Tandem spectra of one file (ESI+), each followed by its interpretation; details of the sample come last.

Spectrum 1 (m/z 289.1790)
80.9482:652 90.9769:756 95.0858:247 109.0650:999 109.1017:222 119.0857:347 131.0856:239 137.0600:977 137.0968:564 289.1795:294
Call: Composition C18H25O3+; not identified further. Eluted at 3.0 min.
Ranked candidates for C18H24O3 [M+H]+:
- COc1cc(C2OCC3C(C)C=C(C)C2C3C)ccc1O 0.16
- something else 0.84
Annotated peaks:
- 289.1795: C18H25O3+ precursor
- 137.0968: C9H13O+ (C9H12O2 lost)
- 137.0600: C8H9O2+ (C10H16O lost)
- 131.0856: C10H11+ (C8H14O3 lost)
- 119.0857: C9H11+ (C9H14O3 lost)
- 109.1017: C8H13+ (C10H12O3 lost)
- 109.0650: C7H9O+ (C11H16O2 lost)
- 95.0858: C7H11+ (C11H14O3 lost)

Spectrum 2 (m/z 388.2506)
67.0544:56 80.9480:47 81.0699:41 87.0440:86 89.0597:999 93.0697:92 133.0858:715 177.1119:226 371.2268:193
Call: Composition C16H38NO9+; not identified further. Eluted at 3.0 min.
Annotated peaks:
- 371.2268: C16H35O9+ (NH3 lost)
- 177.1119: C8H17O4+
- 133.0858: C6H13O3+
- 93.0697: C7H9+
- 89.0597: C4H9O2+
- 87.0440: C4H7O2+
- 81.0699: C6H9+
- 67.0544: C5H7+

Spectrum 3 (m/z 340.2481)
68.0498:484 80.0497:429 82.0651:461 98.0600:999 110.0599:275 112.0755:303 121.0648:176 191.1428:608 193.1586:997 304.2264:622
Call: Likely formula C19H33NO4 ([M+H]+, ion C19H34NO4+). Eluted at 3.0 min.
Annotated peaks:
- 304.2264: C19H30NO2+ (2 H2O lost)
- 193.1586: C13H21O+ (C6H13NO3 lost)
- 191.1428: C13H19O+ (C6H15NO3 lost)
- 121.0648: C8H9O+
- 112.0755: C6H10NO+
- 110.0599: C6H8NO+
- 98.0600: C5H8NO+
- 82.0651: C5H8N+
- 80.0497: C5H6N+
- 68.0498: C4H6N+

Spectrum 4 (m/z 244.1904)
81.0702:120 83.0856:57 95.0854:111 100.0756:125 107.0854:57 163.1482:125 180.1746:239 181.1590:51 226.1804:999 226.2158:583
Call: Likely formula C13H25NO3 ([M+H]+, ion C13H26NO3+). Eluted at 3.0 min.
Ranked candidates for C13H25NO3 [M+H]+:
- 13-amino-13-oxotridecanoic acid, NC(=O)CCCCCCCCCCCC(=O)O (in silico) 0.09
- N-Undecanoylglycine, CCCCCCCCCCC(=O)NCC(=O)O 0.05
- something else 0.86
Annotated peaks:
- 226.1804: C13H24NO2+ (H2O lost)
- 181.1590: C12H21O+ (CH5NO2 lost)
- 180.1746: C12H22N+ (CH2O2 + H2O lost)
- 163.1482: C12H19+ (CH7NO3 lost)
- 107.0854: C8H11+ (C5H15NO3 lost)
- 100.0756: C5H10NO+ (C8H16O2 lost)
- 95.0854: C7H11+ (C6H15NO3 lost)
- 83.0856: C6H11+ (C7H15NO3 lost)
- 81.0702: C6H9+ (C7H17NO3 lost)

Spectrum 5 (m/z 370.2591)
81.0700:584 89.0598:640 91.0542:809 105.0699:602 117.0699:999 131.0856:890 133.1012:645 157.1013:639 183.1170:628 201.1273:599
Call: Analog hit: 7-hydroxy-1,4a-dimethyl-9-oxo-7-propan-2-yl-2,3,4,4b,5,6,10,10a-octahydrophenanthrene-1-carboxylic acid | CC(C)C1(O)C=C2C(=O)CC3C(C)(C(=O)O)CCCC3(C)C2CC1 | [M+NH4]+ | delta +18.0106 | +H2O. Ion formula C20H36NO5+. The formula is firmer than the structure. Eluted at 3.1 min.
Annotated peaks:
- 201.1273: C14H17O+ (C6H19NO4 lost)
- 183.1170: C14H15+ (C6H21NO5 lost)
- 157.1013: C12H13+
- 133.1012: C10H13+
- 131.0856: C10H11+
- 117.0699: C9H9+
- 105.0699: C8H9+
- 91.0542: C7H7+
- 81.0700: C6H9+

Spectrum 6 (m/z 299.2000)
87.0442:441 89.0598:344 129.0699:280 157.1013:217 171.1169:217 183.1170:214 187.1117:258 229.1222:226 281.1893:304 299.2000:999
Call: Composition C20H27O2+; not identified further. Eluted at 3.1 min.
Annotated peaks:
- 299.2000: C20H27O2+ precursor
- 281.1893: C20H25O+ (H2O lost)
- 229.1222: C15H17O2+ (C5H10 lost)
- 187.1117: C13H15O+ (C7H12O lost)
- 183.1170: C14H15+ (C6H12O2 lost)
- 171.1169: C13H15+ (C7H12O2 lost)
- 157.1013: C12H13+ (C8H14O2 lost)
- 129.0699: C10H9+ (C10H18O2 lost)
- 87.0442: C4H7O2+

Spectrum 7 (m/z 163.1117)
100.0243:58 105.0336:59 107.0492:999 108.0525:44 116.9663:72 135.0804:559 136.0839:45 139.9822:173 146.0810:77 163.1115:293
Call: Composition C11H15O+; not identified further. Eluted at 3.1 min.
Annotated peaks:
- 163.1115: C11H15O+ precursor
- 135.0804: C9H11O+ (C2H4 lost)
- 107.0492: C7H7O+ (C4H8 lost)
- 105.0336: C7H5O+ (C4H10 lost)

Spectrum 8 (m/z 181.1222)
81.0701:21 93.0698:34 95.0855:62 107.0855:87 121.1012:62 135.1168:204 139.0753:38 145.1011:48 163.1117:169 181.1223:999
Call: [M+H]+ of Dihydroactinidiolide (C11H16O2); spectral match. CC1(C)CCCC2(C)OC(=O)C=C12. Eluted at 3.2 min.
Annotated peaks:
- 181.1223: C11H17O2+ precursor
- 163.1117: C11H15O+ (H2O lost)
- 145.1011: C11H13+ (2 H2O lost)
- 139.0753: C8H11O2+ (C3H6 lost)
- 135.1168: C10H15+ (CH2O2 lost)
- 121.1012: C9H13+ (C2H4O2 lost)
- 107.0855: C8H11+ (C3H6O2 lost)
- 95.0855: C7H11+ (C4H6O2 lost)
- 93.0698: C7H9+ (C4H8O2 lost)
- 81.0701: C6H9+ (C5H8O2 lost)

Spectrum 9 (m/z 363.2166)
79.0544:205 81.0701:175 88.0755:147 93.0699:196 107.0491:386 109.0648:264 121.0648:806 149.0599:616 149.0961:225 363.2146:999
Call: Composition C21H31O5+; not identified further. Eluted at 3.2 min.
Annotated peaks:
- 363.2146: C21H31O5+ precursor
- 149.0961: C10H13O+
- 149.0599: C9H9O2+
- 121.0648: C8H9O+
- 109.0648: C7H9O+
- 107.0491: C7H7O+
- 93.0699: C7H9+
- 81.0701: C6H9+
- 79.0544: C6H7+

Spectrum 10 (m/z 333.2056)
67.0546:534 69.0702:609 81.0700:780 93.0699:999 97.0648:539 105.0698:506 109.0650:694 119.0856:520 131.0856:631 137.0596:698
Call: Composition C20H29O4+; not identified further. Eluted at 3.2 min.
Annotated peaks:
- 137.0596: C8H9O2+ (C12H20O2 lost)
- 131.0856: C10H11+
- 119.0856: C9H11+
- 109.0650: C7H9O+
- 105.0698: C8H9+
- 97.0648: C6H9O+
- 93.0699: C7H9+
- 81.0700: C6H9+
- 69.0702: C5H9+
- 67.0546: C5H7+

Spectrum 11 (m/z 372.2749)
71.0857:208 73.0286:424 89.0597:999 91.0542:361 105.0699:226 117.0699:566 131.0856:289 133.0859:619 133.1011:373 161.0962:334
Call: Likely formula C20H34O5 ([M+NH4]+, ion C20H38NO5+). Eluted at 3.3 min.
Annotated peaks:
- 161.0962: C11H13O+
- 133.1011: C10H13+
- 131.0856: C10H11+
- 117.0699: C9H9+
- 105.0699: C8H9+
- 91.0542: C7H7+
- 73.0286: C3H5O2+
- 71.0857: C5H11+

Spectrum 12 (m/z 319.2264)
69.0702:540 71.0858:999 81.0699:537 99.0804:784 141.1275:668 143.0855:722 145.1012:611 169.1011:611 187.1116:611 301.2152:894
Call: Composition C20H31O3+; not identified further. Eluted at 3.3 min.
Annotated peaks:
- 301.2152: C20H29O2+ (H2O lost)
- 187.1116: C13H15O+ (C7H16O2 lost)
- 169.1011: C13H13+ (C7H18O3 lost)
- 145.1012: C11H13+ (C9H18O3 lost)
- 143.0855: C11H11+ (C9H20O3 lost)
- 141.1275: C9H17O+ (C11H14O2 lost)
- 99.0804: C6H11O+
- 81.0699: C6H9+
- 71.0858: C5H11+
- 69.0702: C5H9+

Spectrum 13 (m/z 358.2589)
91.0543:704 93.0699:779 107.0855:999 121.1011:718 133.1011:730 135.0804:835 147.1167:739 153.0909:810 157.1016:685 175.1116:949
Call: Likely formula C19H32O5 ([M+NH4]+, ion C19H36NO5+). Eluted at 3.3 min.
Annotated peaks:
- 175.1116: C12H15O+ (C7H21NO4 lost)
- 157.1016: C12H13+
- 153.0909: C9H13O2+
- 147.1167: C11H15+
- 135.0804: C9H11O+
- 133.1011: C10H13+
- 121.1011: C9H13+
- 107.0855: C8H11+
- 93.0699: C7H9+
- 91.0543: C7H7+

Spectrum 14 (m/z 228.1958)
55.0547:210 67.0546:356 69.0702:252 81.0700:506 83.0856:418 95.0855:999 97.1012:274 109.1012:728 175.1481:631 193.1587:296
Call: Composition C13H26NO2+; not identified further. Eluted at 3.3 min.
Annotated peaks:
- 193.1587: C13H21O+ (H2O + NH3 lost)
- 175.1481: C13H19+ (2 H2O + NH3 lost)
- 109.1012: C8H13+ (C5H13NO2 lost)
- 97.1012: C7H13+ (C6H13NO2 lost)
- 95.0855: C7H11+ (C6H15NO2 lost)
- 83.0856: C6H11+ (C7H15NO2 lost)
- 81.0700: C6H9+ (C7H17NO2 lost)
- 69.0702: C5H9+ (C8H17NO2 lost)
- 67.0546: C5H7+ (C8H19NO2 lost)
- 55.0547: C4H7+ (C9H19NO2 lost)

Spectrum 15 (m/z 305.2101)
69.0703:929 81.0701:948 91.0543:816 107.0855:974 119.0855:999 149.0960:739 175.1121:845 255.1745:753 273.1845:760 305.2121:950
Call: Composition C19H29O3+; not identified further. Eluted at 3.3 min.
Annotated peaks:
- 305.2121: C19H29O3+ precursor
- 273.1845: C18H25O2+ (CH4O lost)
- 255.1745: C18H23O+ (CH6O2 lost)
- 175.1121: C12H15O+ (C7H14O2 lost)
- 149.0960: C10H13O+ (C9H16O2 lost)
- 119.0855: C9H11+ (C10H18O3 lost)
- 107.0855: C8H11+ (C11H18O3 lost)
- 91.0543: C7H7+
- 81.0701: C6H9+
- 69.0703: C5H9+

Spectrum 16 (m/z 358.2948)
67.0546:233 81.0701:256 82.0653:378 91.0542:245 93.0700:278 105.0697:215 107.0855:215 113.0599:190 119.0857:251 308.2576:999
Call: Composition C20H40NO4+; not identified further. Eluted at 3.3 min.
Annotated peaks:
- 308.2576: C19H34NO2+ (CH6O2 lost)
- 119.0857: C9H11+
- 113.0599: C6H9O2+
- 107.0855: C8H11+
- 105.0697: C8H9+
- 93.0700: C7H9+
- 91.0542: C7H7+
- 82.0653: C5H8N+
- 81.0701: C6H9+
- 67.0546: C5H7+

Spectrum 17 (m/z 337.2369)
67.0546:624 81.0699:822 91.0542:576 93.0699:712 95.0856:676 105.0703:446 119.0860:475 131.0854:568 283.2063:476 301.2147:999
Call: Composition C20H33O4+; not identified further. Eluted at 3.4 min.
Annotated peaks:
- 301.2147: C20H29O2+ (2 H2O lost)
- 283.2063: C20H27O+ (3 H2O lost)
- 131.0854: C10H11+
- 119.0860: C9H11+
- 105.0703: C8H9+
- 95.0856: C7H11+
- 93.0699: C7H9+
- 91.0542: C7H7+
- 81.0699: C6H9+
- 67.0546: C5H7+

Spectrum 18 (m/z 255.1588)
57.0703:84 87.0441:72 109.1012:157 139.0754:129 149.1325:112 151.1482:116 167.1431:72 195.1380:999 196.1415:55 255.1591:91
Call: Likely formula C14H22O4 ([M+H]+, ion C14H23O4+). Eluted at 3.4 min.
Annotated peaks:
- 255.1591: C14H23O4+ precursor
- 195.1380: C12H19O2+ (C2H4O2 lost)
- 167.1431: C11H19O+ (C3H4O3 lost)
- 151.1482: C11H19+ (C3H4O4 lost)
- 149.1325: C11H17+ (C3H6O4 lost)
- 139.0754: C8H11O2+ (C6H12O2 lost)
- 109.1012: C8H13+ (C6H10O4 lost)
- 87.0441: C4H7O2+ (C10H16O2 lost)
- 57.0703: C4H9+ (C10H14O4 lost)

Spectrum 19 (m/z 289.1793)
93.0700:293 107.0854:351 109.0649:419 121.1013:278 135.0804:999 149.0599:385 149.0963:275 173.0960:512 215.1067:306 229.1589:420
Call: Composition C18H25O3+; not identified further. Eluted at 3.4 min.
Annotated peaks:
- 229.1589: C16H21O+ (C2H4O2 lost)
- 215.1067: C14H15O2+ (C4H10O lost)
- 173.0960: C12H13O+ (C6H12O2 lost)
- 149.0963: C10H13O+ (C8H12O2 lost)
- 149.0599: C9H9O2+ (C9H16O lost)
- 135.0804: C9H11O+ (C9H14O2 lost)
- 121.1013: C9H13+ (C9H12O3 lost)
- 109.0649: C7H9O+ (C11H16O2 lost)
- 107.0854: C8H11+ (C10H14O3 lost)
- 93.0700: C7H9+ (C11H16O3 lost)

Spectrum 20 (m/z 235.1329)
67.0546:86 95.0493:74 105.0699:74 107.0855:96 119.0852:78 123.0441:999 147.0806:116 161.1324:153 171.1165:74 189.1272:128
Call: Composition C14H19O3+; not identified further. Eluted at 3.4 min.
Annotated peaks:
- 189.1272: C13H17O+ (CH2O2 lost)
- 171.1165: C13H15+ (CH2O2 + H2O lost)
- 161.1324: C12H17+ (C2H2O3 lost)
- 147.0806: C10H11O+ (C4H8O2 lost)
- 123.0441: C7H7O2+ (C7H12O lost)
- 119.0852: C9H11+ (C5H8O3 lost)
- 107.0855: C8H11+ (C6H8O3 lost)
- 105.0699: C8H9+ (C6H10O3 lost)
- 95.0493: C6H7O+ (C8H12O2 lost)
- 67.0546: C5H7+ (C9H12O3 lost)

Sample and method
Source given for the study: environmental samples
Mass spectrometer: Q Exactive
Study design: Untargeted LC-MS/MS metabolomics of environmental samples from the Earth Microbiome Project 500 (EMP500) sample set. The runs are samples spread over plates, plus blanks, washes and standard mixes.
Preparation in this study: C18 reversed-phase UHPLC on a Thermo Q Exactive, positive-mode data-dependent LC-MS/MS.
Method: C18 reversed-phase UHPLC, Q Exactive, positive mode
Project: EMP 500 Metabolomics
Tags: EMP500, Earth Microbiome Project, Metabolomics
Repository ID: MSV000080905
